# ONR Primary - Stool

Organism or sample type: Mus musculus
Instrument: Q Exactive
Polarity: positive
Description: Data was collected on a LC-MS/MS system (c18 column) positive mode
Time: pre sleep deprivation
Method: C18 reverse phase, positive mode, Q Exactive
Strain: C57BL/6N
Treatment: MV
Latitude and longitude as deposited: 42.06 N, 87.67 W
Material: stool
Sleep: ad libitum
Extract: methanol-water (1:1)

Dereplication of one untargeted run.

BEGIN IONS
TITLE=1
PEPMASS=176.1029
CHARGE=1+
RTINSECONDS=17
167.0226 8
159.0762 17 C6H11N2O3+
158.0926 12 C6H12N3O2+
158.0809 10
149.0121 33
140.1069 15
140.0706 8
131.0015 13
130.0975 19 C5H12N3O+
116.0705 67 C5H10NO2+
115.0865 7 C5H11N2O+
113.0709 15 C5H9N2O+
112.0756 13
101.0596 15 C5H9O2+
98.0600 19 C5H8NO+
87.0441 17 C4H7O2+
86.0601 6 C4H8NO+
76.0759 9 C3H10NO+
72.0810 7 C4H10N+
70.0654 100 C4H8N+
60.0561 51
56.9653 8
END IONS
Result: Ion C6H14N3O3+, likely [M+H]+ of C6H13N3O3; structure open. (p = 0.97).
Chance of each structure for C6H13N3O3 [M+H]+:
- 0.30 Citrulline, NC(=O)NCCCC(N)C(=O)O
- 0.11 5-Guanidino-2-hydroxypentanoic acid, N=C(N)NCCCC(O)C(=O)O
- 0.59 something else

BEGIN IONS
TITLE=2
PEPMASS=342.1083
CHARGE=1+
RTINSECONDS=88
342.1098 46 precursor
304.3718 8
296.1974 13
296.1025 35 C16H14N3O3+
221.0496 8
187.0397 16 C11H7O3+
156.0769 51 C6H10N3O2+
141.8555 7
135.1789 7
110.0713 100 C5H8N3+
END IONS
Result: C17H16N3O5+ fits the precursor and fragments; [M+H]+ of C17H15N3O5. Structure not assigned.

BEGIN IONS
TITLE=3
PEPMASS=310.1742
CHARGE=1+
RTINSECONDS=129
310.1740 100 precursor
264.1714 13
221.0448 4
197.0896 66 C7H14N2NaO3+
154.0841 15 C6H13NNaO2+
146.0272 4
138.1355 3
110.0712 4 C5H8N3+
84.0809 18 C5H10N+
72.0808 4 C4H10N+
70.0654 4 C4H8N+
END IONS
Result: Ion C13H25N3NaO4+, likely [M+Na]+ of C13H25N3O4; structure open. (p = 0.95)

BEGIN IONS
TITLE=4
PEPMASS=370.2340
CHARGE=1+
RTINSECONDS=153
370.2336 100 precursor
324.2276 26 C17H30N3O3+
156.0768 23 C6H10N3O2+
112.0868 5 C5H10N3+
110.0712 60 C5H8N3+
95.0603 8 C5H7N2+
84.0808 4
83.0605 3 C4H7N2+
END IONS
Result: Level 3: related to the [M+H]+ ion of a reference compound, CCCCCCCCCCCC(=O)NC(Cc1c[nH]cn1)C(=O)O, with +O2 (+31.9898 Da). Ion C18H32N3O5+, neutral C18H31N3O5. Suggests two more oxygens. The link is tentative.

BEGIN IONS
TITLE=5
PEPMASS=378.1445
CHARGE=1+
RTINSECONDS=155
378.1444 100 precursor
360.1342 4 C21H18N3O3+
345.1104 2
332.1819 3
265.0784 3
263.1390 2
255.0650 26 C15H11O4+
242.1283 8 C14H16N3O+
241.1210 21 C14H15N3O+•
240.1124 5 C14H14N3O+
215.0703 2 C13H11O3+
134.0710 28 C7H8N3+
124.0873 18 C6H10N3+
122.0710 14 C6H8N3+
120.0809 7 C8H10N+
116.0703 8 C5H10NO2+
110.0712 4 C5H8N3+
107.0488 2 C7H7O+
86.0963 8 C5H12N+
84.0806 7 C5H10N+
80.9997 2
70.0652 9 C4H8N+
END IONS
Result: Formula C21H19N3O4 ([M+H]+), rings plus double bonds: 14. No structure assigned.

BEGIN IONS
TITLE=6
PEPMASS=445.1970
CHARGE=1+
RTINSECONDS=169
445.1964 56 precursor
429.1706 4
428.1693 50 C23H26NO7+
358.0987 4
357.1397 5
357.0966 100 C19H17O7+
321.0756 5
314.0768 6
311.0886 4 C13H15N2O7+
297.0751 68 C17H13O5+
181.0486 6 C9H9O4+
116.0705 4 C5H10NO2+
115.0865 7 C5H11N2O+
107.0494 4 C7H7O+
98.0601 5 C5H8NO+
86.0965 6 C5H12N+
84.0808 17 C5H10N+
72.0810 56 C4H10N+
70.0654 10 C4H8N+
END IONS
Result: Precursor ion composition C23H29N2O7+; no structure assigned.

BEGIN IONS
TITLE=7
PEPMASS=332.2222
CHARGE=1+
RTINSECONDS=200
332.2212 100 precursor
145.1015 5 C11H13+
135.1168 3 C10H15+
130.0870 5 C6H12NO2+
129.0691 4 C10H9+
105.0699 3 C8H9+
93.0695 3 C7H9+
84.0808 12 C5H10N+
81.0698 6 C6H9+
70.0654 7 C4H8N+
END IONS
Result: Composition C20H30NO3+; not identified further. (p = 0.93)

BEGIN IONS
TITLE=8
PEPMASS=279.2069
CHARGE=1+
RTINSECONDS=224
279.2060 100 precursor
261.1493 14
218.1897 34 C15H24N+
179.1544 21 C11H19N2+
150.1281 9 C10H16N+
149.1325 10 C11H17+
148.1121 18 C10H14N+
147.1170 11 C11H15+
135.1161 8 C10H15+
133.1014 8 C10H13+
123.1168 22 C9H15+
119.0856 9 C9H11+
109.1011 29 C8H13+
107.0856 20 C8H11+
95.0856 76 C7H11+
93.0698 20 C7H9+
84.0809 37 C5H10N+
81.0700 72 C6H9+
79.0544 19 C6H7+
69.0701 10 C5H9+
67.0545 58 C5H7+
55.0547 19 C4H7+
END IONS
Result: Formula C16H26N2O2 ([M+H]+), rings plus double bonds: 5. No structure assigned.

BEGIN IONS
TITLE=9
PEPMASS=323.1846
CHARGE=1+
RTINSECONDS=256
323.1852 26 precursor
287.1641 21 C18H23O3+
277.1794 77 C17H25O3+
149.0960 30 C10H13O+
145.1010 18 C11H13+
135.0805 19 C9H11O+
133.1012 18 C10H13+
131.0854 18 C10H11+
121.1011 26 C9H13+
119.0855 17 C9H11+
109.1009 24 C8H13+
109.0648 79 C7H9O+
107.0855 33 C8H11+
99.0803 18 C6H11O+
95.0855 32 C7H11+
95.0490 18 C6H7O+
93.0699 22 C7H9+
83.0494 29 C5H7O+
81.0700 100 C6H9+
79.0544 20 C6H7+
69.0703 17 C5H9+
67.0546 28 C5H7+
END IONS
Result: Composition C18H27O5+; not identified further. (p = 0.98)

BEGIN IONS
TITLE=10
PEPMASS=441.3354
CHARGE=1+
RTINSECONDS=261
207.1752 44
201.1277 24 C14H17O+
189.1639 100 C14H21+
187.1479 26 C14H19+
177.0551 16
175.1487 43 C13H19+
173.1330 31 C13H17+
159.1169 24 C12H15+
149.1328 16 C11H17+
147.1172 45 C11H15+
145.1021 33 C11H13+
137.0601 26
135.1169 23 C10H15+
133.1016 37 C10H13+
131.0856 26 C10H11+
121.1015 44 C9H13+
119.0856 48 C9H11+
109.1014 30 C8H13+
107.0859 45 C8H11+
95.0859 42 C7H11+
93.0703 27 C7H9+
81.0699 50 C6H9+
END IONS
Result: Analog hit: Trametenolic acid | CC(C)=CCCC(C(=O)O)C1CCC2(C)C3=C(CCC12C)C1(C)CCC(O)C(C)(C)C1CC3 | [M+H-H2O]+ | delta +1.9793 | +O -CH2. Ion formula C29H45O3+. The formula is firmer than the structure.

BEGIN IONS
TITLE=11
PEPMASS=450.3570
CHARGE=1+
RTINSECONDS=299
415.3207 12 C27H43O3+
397.3098 100 C27H41O2+
201.1637 12 C15H21+
187.1483 23 C14H19+
185.1324 30 C14H17+
175.1483 10 C13H19+
173.1331 36 C13H17+
161.1323 11 C12H17+
159.1167 41 C12H15+
157.1013 9 C12H13+
147.1170 21 C11H15+
145.1013 21 C11H13+
133.1012 24 C10H13+
121.1011 23 C9H13+
119.0858 28 C9H11+
109.1013 23 C8H13+
107.0854 25 C8H11+
105.0698 10 C8H9+
97.1009 12
95.0855 33 C7H11+
93.0700 10 C7H9+
81.0700 28 C6H9+
END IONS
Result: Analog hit: a known compound | CCC1C(O)C2C(CC(O)C3(C)C(C(C)CC(C)C(=O)O)CCC23)C2(C)CCC(O)CC12 | [M+NH4]+ | delta -18.0106 | -H2O. That gives C27H48NO4+. The link is tentative.

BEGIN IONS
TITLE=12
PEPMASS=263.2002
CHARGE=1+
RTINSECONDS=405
263.2007 100 precursor
245.2272 30
225.0429 31
207.1380 14 C13H19O2+
203.1794 15 C15H23+
163.1484 16 C12H19+
161.1325 15 C12H17+
149.1326 80 C11H17+
147.1169 29 C11H15+
135.1168 54 C10H15+
133.1011 39 C10H13+
123.1168 16 C9H15+
121.1011 56 C9H13+
119.0855 21 C9H11+
109.1011 36 C8H13+
107.0856 59 C8H11+
105.0699 18 C8H9+
95.0855 62 C7H11+
93.0699 53 C7H9+
81.0700 49 C6H9+
69.0702 25 C5H9+
67.0546 27 C5H7+
END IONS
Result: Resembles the [M+H]+ spectrum of b-Caryophyllene oxide (C=C1CCC2OC2(C)CCC2C1CC2(C)C, m/z 221.1900); the precursor differs by +C2H2O. Likely C17H26O2, observed as [M+H]+. Probably an acetyl group added; the site is not known. The scaffold is a hypothesis.

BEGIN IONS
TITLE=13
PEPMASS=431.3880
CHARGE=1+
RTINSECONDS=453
361.0261 11
311.2957 9 C20H39O2+
165.0911 65 C10H13O2+
152.0790 5
151.0753 100 C9H11O2+
97.1012 5 C7H13+
91.0574 10
83.0855 5 C6H11+
69.0702 6 C5H9+
57.0704 4 C4H9+
END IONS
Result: Ion C29H51O2+, likely [M+H]+ of C29H50O2; structure open. Class: Prenol lipids. (p = 0.93)
